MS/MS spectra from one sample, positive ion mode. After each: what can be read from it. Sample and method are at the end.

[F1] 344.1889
above 50% of base peak: 111.026 [C6H7S+], 209.135 [C13H21S+]
20-50%: 97.010 [C5H5S+], 194.190 [C13H24N+], 240.195 [C14H26NO2+], 344.189 [precursor]
5-20%: 81.070 [C6H9+], 93.070 [C7H9+], 140.144 [C9H18N+], 155.089 [C9H15S+], 161.133 [C12H17+], 180.174 [C12H22N+], 192.174 [C13H22N+], 195.119, 210.139, 241.199, 255.140 [C14H23O2S+], 298.183 [C16H28NO2S+]
-> The ion is C17H30NO4S+. Likely class: Carboxylic acids and derivatives. Elutes at 5.1 min.

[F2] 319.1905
above 50% of base peak: 165.091 [C10H13O2+]
20-50%: 177.090 [C11H13O2+], 203.106 [C13H15O2+]
5-20%: 93.068, 119.086 [C9H11+], 133.101 [C10H13+], 137.096 [C9H13O+], 145.102, 149.094, 159.114, 166.093, 175.112 [C12H15O+], 178.094, 189.092 [C12H13O2+], 199.113, 204.108, 217.124, 283.169 [C19H23O2+]
-> Likely formula C19H26O4 ([M+H]+, ion C19H27O4+). Elutes at 5.1 min.

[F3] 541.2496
above 50% of base peak: 380.165, 422.212, 448.192
20-50%: 250.102 [C17H13FN+], 276.118 [C19H15FN+], 292.148 [C20H19FN+], 423.215
5-20%: 251.109, 276.082 [C18H11FNO+], 277.121, 293.154, 318.127 [C24H16N+], 318.165 [C22H21FN+], 362.154, 381.169, 404.200 [C29H26NO+], 406.148, 449.194
-> The ion is C33H34FN2O4+. Likely class: Pyrroles. Elutes at 6.1 min.

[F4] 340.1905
above 50% of base peak: 112.075 [C6H10NO+], 131.049 [C9H7O+], 179.131 [C11H17NO+•]
20-50%: 161.059 [C10H9O2+], 164.105
5-20%: 103.054 [C8H7+], 132.053, 138.091 [C8H12NO+], 178.123 [C11H16NO+], 340.190 [precursor]
below 5%: 137.084
-> The ion is C21H26NO3+. Likely class: Benzodioxoles. Elutes at 6.4 min.

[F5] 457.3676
above 50% of base peak: 165.090 [C10H13O2+]
20-50%: 95.085 [C7H11+], 135.116 [C10H15+], 201.163 [C15H21+]
5-20%: 93.070 [C7H9+], 109.099, 121.102 [C9H13+], 133.102, 145.099, 147.117 [C11H15+], 149.132 [C11H17+], 155.011, 161.133 [C12H17+], 163.146, 171.117 [C13H15+], 173.132 [C13H17+], 175.147 [C13H19+], 203.180 [C15H23+]
-> Likely formula C30H48O3 ([M+H]+, ion C30H49O3+). Likely class: Prenol lipids. Elutes at 6.5 min.
Ranked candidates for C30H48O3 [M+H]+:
  Bacosine, C=C(C)C1CCC2(C)CCC3(C(=O)O)C(CCC4C5(C)CCC(O)C(C)(C)C5CCC43C)C12 (0.06)
  Oleanolic acid, CC1(C)CCC2(C(=O)O)CCC3(C)C(=CCC4C5(C)CCC(O)C(C)(C)C5CCC43C)C2C1 (0.05)
  CCC(C)=CCCC(C)=CCCC(C)=CCCC(C)(O)CCc1c(C)c(O)c(C)c(C)c1O (0.05)
  Ursolic acid, CC1CCC2(C(=O)O)CCC3(C)C(=CCC4C5(C)CCC(O)C(C)(C)C5CCC43C)C2C1C (0.04)
  Betulinic Acid, C=C(C)C1CCC2(C(=O)O)CCC3(C)C(CCC4C5(C)CCC(O)C(C)(C)C5CCC43C)C12 (0.04)
  none of these (0.76)

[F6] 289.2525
above 50% of base peak: 81.070 [C6H9+], 93.070 [C7H9+], 95.085 [C7H11+], 105.070 [C8H9+], 107.085 [C8H11+], 109.101 [C8H13+], 119.085 [C9H11+], 121.101 [C9H13+], 135.117 [C10H15+], 147.116 [C11H15+], 149.132 [C11H17+]
20-50%: 123.116 [C9H15+], 133.101 [C10H13+], 159.116 [C12H15+], 161.132 [C12H17+], 163.148 [C12H19+], 175.148 [C13H19+], 271.241 [C20H31+]
-> The ion is C20H33O+. Elutes at 6.5 min.

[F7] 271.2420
above 50% of base peak: 95.085 [C7H11+], 105.070 [C8H9+], 107.085 [C8H11+], 119.085 [C9H11+], 121.101 [C9H13+], 133.101 [C10H13+], 147.117 [C11H15+], 149.132 [C11H17+], 159.117 [C12H15+], 161.132 [C12H17+], 175.147 [C13H19+], 215.179 [C16H23+], 271.242 [precursor]
20-50%: 135.117 [C10H15+], 145.101 [C11H13+], 163.149 [C12H19+], 173.131, 201.163 [C15H21+]
-> The ion is C20H31+. Possibly an in-source product of F6. Elutes at 6.6 min.

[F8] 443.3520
above 50% of base peak: 165.091 [C10H13O2+]
5-20%: 95.084, 109.100 [C8H13+], 123.117 [C9H15+], 149.096 [C10H13O+], 149.133 [C11H17+], 151.073, 163.114, 166.095, 189.093, 191.107 [C12H15O2+], 203.108, 203.141, 205.121 [C13H17O2+], 217.122 [C14H17O2+]
below 5%: 151.147 [C11H19+], 216.115, 443.352 [precursor]
-> The ion is C29H47O3+. Likely class: Prenol lipids. Elutes at 6.6 min.
Ranked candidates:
  13'-carboxy-alpha-tocopherol, Cc1c(C)c2c(c(C)c1O)CCC(C)(CCCC(C)CCCC(C)CCCC(C)C(=O)O)O2 as [M+H-H2O]+ (0.09)
  CC(C)=CCCC(C)=CCCC(C)=CCCC(C)(O)CCc1c(C)c(C)c(O)c(O)c1C as [M+H]+ (0.06)
  CC(C)=CCCC(C)=CCCC(C)=CCCC(C)(O)CCc1c(C)c(O)c(C)c(C)c1O as [M+H]+ (0.06)
  CC(C)=CCCC(C)=CCCC(C)=CCCC(C)(O)CCc1c(C)c(C)c(C)c(O)c1O as [M+H]+ (0.05)
  none of these (0.74)

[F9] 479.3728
above 50% of base peak: 165.091 [C10H13O2+]
5-20%: 95.084, 109.101 [C8H13+], 123.117 [C9H15+], 135.118, 137.130, 149.099, 163.111 [C11H15O+], 166.094, 177.091 [C11H13O2+], 189.091 [C12H13O2+], 191.106 [C12H15O2+], 203.105, 205.122 [C13H17O2+], 217.121 [C14H17O2+], 231.137 [C15H19O2+], 245.150, 425.342
-> Likely formula C29H50O5 ([M+H]+, ion C29H51O5+). Likely class: Prenol lipids. Elutes at 6.6 min.
Ranked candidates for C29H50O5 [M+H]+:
  Cc1c(C)c2c(c(C)c1O)CCC(C)(CCCC(C)CCCC(C)(O)CCC(O)C(C)(C)O)O2 (0.29)
  Cc1c(C)c2c(c(C)c1O)CCC(C)(CCCC(CO)CCCC(CO)CCCC(C)CO)O2 (0.09)
  CCC(O)C(O)CCC(C)(O)CCCC(C)CCCC1(C)CCc2c(C)c(O)c(C)c(C)c2O1 (0.08)
  none of these (0.54)

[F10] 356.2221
above 50% of base peak: 135.044 [C8H7O2+]
20-50%: 131.049 [C9H7O+]
5-20%: 95.086 [C7H11+], 109.100 [C8H13+], 121.101 [C9H13+], 135.117 [C10H15+], 136.048, 163.149
below 5%: 93.069 [C7H9+], 103.053 [C8H7+], 133.101 [C10H13+], 161.058, 185.095 [C13H13O+]
-> The ion is C22H30NO3+. Likely class: Benzodioxoles. Elutes at 6.8 min.

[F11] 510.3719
above 50% of base peak: 142.026 [C2H9NO4P+], 147.116 [C11H15+], 161.132 [C12H17+], 369.350 [C27H45+]
20-50%: 109.100 [C8H13+], 135.116 [C10H15+], 149.133 [C11H17+], 175.147 [C13H19+], 370.356
5-20%: 95.086 [C7H11+], 121.102 [C9H13+], 123.118 [C9H15+], 133.100, 203.178, 215.179 [C16H23+], 217.195 [C16H25+], 243.210 [C18H27+], 259.244
-> Likely formula C29H52NO4P ([M+H]+, ion C29H53NO4P+). Elutes at 7.9 min.
Ranked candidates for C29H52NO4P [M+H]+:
  CC(C)CCCC(C)C1CCC2C3CC=C4CC(OP(=O)(O)OCCN)CCC4(C)C3CCC12C (0.22)
  CC(C)CCCC(C)C1CCC2C3CC=C4CC(NCCOP(=O)(O)O)CCC4(C)C3CCC12C (in silico) (0.04)
  none of these (0.74)

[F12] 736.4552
above 50% of base peak: 165.091 [C10H13O2+], 179.048, 308.091
20-50%: 162.021 [C5H8NO3S+], 233.058
5-20%: 166.094, 309.094, 310.090 [C18H16NO2S+]
below 5%: 130.049 [C5H8NO3+]
-> The ion is C39H66N3O8S+. Elutes at 8.0 min.

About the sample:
Species: Homo sapiens
Instrument: maXis
Preparation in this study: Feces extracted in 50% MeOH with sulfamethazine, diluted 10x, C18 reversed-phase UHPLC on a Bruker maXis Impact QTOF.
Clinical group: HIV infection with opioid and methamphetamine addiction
Extract: 50% methanol
Material: feces
Method: C18 RP-UHPLC, Bruker maXis Impact
Study: SEED - HNRC MIBI HIV fecal samples 04042019
